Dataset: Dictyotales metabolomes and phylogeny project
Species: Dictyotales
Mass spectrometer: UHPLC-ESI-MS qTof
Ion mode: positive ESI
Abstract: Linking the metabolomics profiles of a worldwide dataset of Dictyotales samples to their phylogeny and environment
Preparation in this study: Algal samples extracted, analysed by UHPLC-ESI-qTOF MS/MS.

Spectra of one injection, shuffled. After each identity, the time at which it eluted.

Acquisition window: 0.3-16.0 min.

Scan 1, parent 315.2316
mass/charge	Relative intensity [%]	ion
79.0552	21
81.0699	51	C6H9+
93.0696	32	C7H9+
95.0857	27	C7H11+
105.0694	100	C8H9+
107.0850	53	C8H11+
117.0701	32	C9H9+
119.0858	50	C9H11+
121.1002	27	C9H13+
129.0701	28	C10H9+
131.0839	43
133.1001	20
143.0847	45	C11H11+
145.1013	63	C11H13+
147.1185	19
149.0954	29	C10H13O+
155.0853	20	C12H11+
157.1035	39
159.1160	52	C12H15+
161.1320	27	C12H17+
171.1164	36	C13H15+
173.1305	21
183.1123	16
185.1345	33
199.1486	48	C15H19+
200.1575	23
253.1996	18
255.2086	35
Scan 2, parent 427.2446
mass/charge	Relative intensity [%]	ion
81.0706	2
93.0697	2
95.0858	2
105.0708	4
107.0854	3
109.1017	3
119.0856	3
131.0855	3
133.1023	2
135.1167	2
143.0861	2
145.1022	3
147.1173	1
157.1004	3
159.1161	3
161.1320	2
171.1170	1
173.1313	2
183.1177	1
199.1508	2
365.2085	32	C22H30NaO3+ loss of C2H6O2
366.2124	9
367.2238	100	C22H32NaO3+ loss of C2H4O2
368.2288	20
369.2347	3
425.2316	3
425.2440	2
427.2454	5	precursor
Scan 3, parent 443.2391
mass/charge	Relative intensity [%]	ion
81.0706	4
95.0839	6
105.0699	6	C8H9+
107.0840	3
119.0832	3
133.1059	6
135.1179	4
137.1051	3
144.1071	3
159.1195	5
197.1307	7
198.1350	4
227.1219	4
313.1985	3
323.1996	37
324.2034	12
353.2183	3
381.1990	8
382.2170	8
383.2183	100	C22H32NaO4+ loss of C2H4O2
384.2250	18	C22H33NaO4+•
384.2378	22
385.2331	5	C22H34NaO4+ loss of C2H2O2
411.2657	4
427.2494	4
441.2296	12
441.2509	6
443.2419	94	precursor
Scan 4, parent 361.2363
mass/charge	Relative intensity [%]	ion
81.0700	53	C6H9+
91.0542	35	C7H7+
93.0705	53	C7H9+
95.0865	43
105.0701	100	C8H9+
107.0852	70	C8H11+
109.1029	56
119.0857	100	C9H11+
123.1179	26
131.0904	36
133.1012	89	C10H13+
145.1007	70	C11H13+
147.1151	28
157.1014	42	C12H13+
159.1169	38	C12H15+
163.0772	25
175.0761	32	C11H11O2+
182.1074	36
187.1488	51	C14H19+
197.1359	78
231.1389	34	C15H19O2+
243.1385	31	C16H19O2+
283.2033	49
283.2145	47
284.2068	30
300.2136	31
301.2154	68	C20H29O2+ loss of C2H4O2
301.2426	36
Scan 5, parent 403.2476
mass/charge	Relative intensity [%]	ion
71.0490	9	C4H7O+
105.0687	7
125.0961	11	C8H13O+
127.0775	7
127.1117	16	C8H15O+
131.0858	6	C10H11+
143.0849	15	C11H11+
145.1017	23	C11H13+
155.0850	11	C12H11+
156.0922	10
157.1002	41	C12H13+
159.1153	6
169.1000	16
171.1164	10	C13H15+
173.1335	7
182.1086	14	C14H14+•
183.1159	8	C14H15+
195.1147	6
197.1323	85	C15H17+
198.1360	13
209.1311	17
211.1483	10	C16H19+
213.1278	14	C15H17O+
223.1478	7	C17H19+
265.1934	13
283.2054	100	C20H27O+
284.2099	24
301.2172	6	C20H29O2+
Scan 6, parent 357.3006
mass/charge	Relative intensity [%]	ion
55.0551	31	C4H7+
67.0540	29	C5H7+
69.0698	26	C5H9+
79.0545	21	C6H7+
81.0695	53	C6H9+
83.0852	46	C6H11+
85.1022	16
93.0698	29	C7H9+
95.0856	97	C7H11+
97.1031	55
107.0865	19	C8H11+
109.1011	76	C8H13+
111.1196	21
121.1016	73	C9H13+
123.1165	24	C9H15+
133.0997	18
135.1169	59	C10H15+
137.0967	21
143.0856	15
149.1322	25	C11H17+
165.1643	17	C12H21+
185.1319	15
247.2429	76	C18H31+
248.2466	18
265.2524	100	C18H33O+ loss of C3H8O3
266.2545	17
339.2881	46	C21H39O3+ loss of H2O
339.3102	25
Scan 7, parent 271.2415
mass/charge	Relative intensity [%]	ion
81.0700	55	C6H9+
91.0549	36	C7H7+
93.0700	64	C7H9+
95.0860	79	C7H11+
105.0700	94	C8H9+
107.0855	88	C8H11+
109.1013	52	C8H13+
119.0851	90	C9H11+
121.1009	43	C9H13+
123.1172	34	C9H15+
131.0860	27	C10H11+
133.1004	44	C10H13+
135.1168	18	C10H15+
143.0857	20	C11H11+
145.1004	60	C11H13+
147.1169	100	C11H15+
149.1324	23	C11H17+
157.1003	29	C12H13+
159.1164	52	C12H15+
161.1317	20	C12H17+
163.1468	19
173.1347	26
180.0822	23
187.1475	23	C14H19+ loss of C6H12
187.1562	18
201.1629	18	C15H21+ loss of C5H10
215.1791	30	C16H23+ loss of C4H8
271.2425	63	precursor
Scan 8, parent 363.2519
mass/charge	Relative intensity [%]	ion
71.0492	15	C4H7O+
81.0701	17	C6H9+
93.0696	13	C7H9+
105.0699	30	C8H9+
107.0853	24	C8H11+
109.1009	15	C8H13+
119.0854	16	C9H11+
123.1161	8	C9H15+
127.1115	28	C8H15O+
131.0853	13	C10H11+
133.1016	11	C10H13+
142.0767	8
143.0851	21	C11H11+
145.1006	100	C11H13+
146.1042	13
157.1010	45	C12H13+
158.1056	9
159.1160	23	C12H15+
169.1014	14	C13H13+
171.1160	21	C13H15+
183.1156	14
187.1485	16	C14H19+
197.1322	24	C15H17+
199.1476	76	C15H19+
200.1519	8
211.1463	12
285.2211	52	C20H29O+ loss of C2H6O3
286.2246	11
Scan 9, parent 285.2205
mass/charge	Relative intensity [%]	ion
81.0695	25	C6H9+
91.0544	18	C7H7+
93.0692	23	C7H9+
95.0856	18	C7H11+
105.0696	43	C8H9+
107.0862	25	C8H11+
109.1012	14	C8H13+
117.0695	9	C9H9+
119.0859	26	C9H11+
121.1003	14	C9H13+
129.0686	15
131.0852	24	C10H11+
142.0772	23	C11H10+•
143.0853	33	C11H11+
144.0914	14
145.1010	100	C11H13+
155.0856	10	C12H11+
156.0935	11	C12H12+•
157.1013	56	C12H13+
159.1166	22	C12H15+
169.1024	14
171.1199	15
197.1311	11
197.1421	13
199.1492	58	C15H19+ loss of C5H10O
200.1543	10
211.1470	9	C16H19+ loss of C4H10O
285.2210	29	precursor
Scan 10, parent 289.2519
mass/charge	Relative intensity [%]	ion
69.0696	18	C5H9+
79.0539	17	C6H7+
81.0697	61	C6H9+
91.0544	22	C7H7+
93.0696	53	C7H9+
95.0855	63	C7H11+
105.0698	58	C8H9+
107.0851	86	C8H11+
109.1013	100	C8H13+
119.0859	49	C9H11+
121.1010	58	C9H13+
123.1172	43	C9H15+
131.0850	29	C10H11+
133.1003	33	C10H13+
135.1168	42	C10H15+
145.1004	29	C11H13+
147.1179	48
149.1331	21	C11H17+
159.1163	48	C12H15+
161.1326	47	C12H17+
163.1469	20
173.1326	30	C13H17+
175.1466	16
187.1475	23	C14H19+
201.1641	20	C15H21+ loss of C5H12O
215.1792	57	C16H23+ loss of C4H10O
271.2414	98	C20H31+ loss of H2O
272.2489	21	C20H32+•

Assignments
1 (315.2316): Ion formula C21H31O2+; adduct and structure open. tR 10.6 min.
2 (427.2446): Likely formula C24H36O5 ([M+Na]+, ion C24H36NaO5+). tR 10.1 min.
Ranked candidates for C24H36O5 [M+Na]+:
  CC(=O)OC1C(C)=CC(O)CC(C)=CCCC(C)=CC=C(C(C)C)C1OC(C)=O: 0.07
  CC(=O)OC1CC(C)=CC(=O)CC(C)C=CC2(C)CCC(C(C)(C)OC(C)=O)C12: 0.06
  none of these: 0.87
3 (443.2391): Ion formula C24H36NaO6+; adduct and structure open. tR 9.8 min.
4 (361.2363): Ion formula C22H33O4+; adduct and structure open. tR 10.1 min.
5 (403.2476): Ion formula C24H35O5+; adduct and structure open. tR 9.7 min.
6 (357.3006): C21H40O4, [M+H]+: MG 18:1 or an isomer (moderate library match). tR 9.9 min.
7 (271.2415): Ion formula C20H31+; adduct and structure open. tR 9.9 min.
8 (363.2519): Ion formula C22H35O4+; adduct and structure open. tR 9.8 min.
9 (285.2205): Ion formula C20H29O+; adduct and structure open. tR 9.8 min.
10 (289.2519): Likely formula C20H32O ([M+H]+, ion C20H33O+). tR 10.0 min.
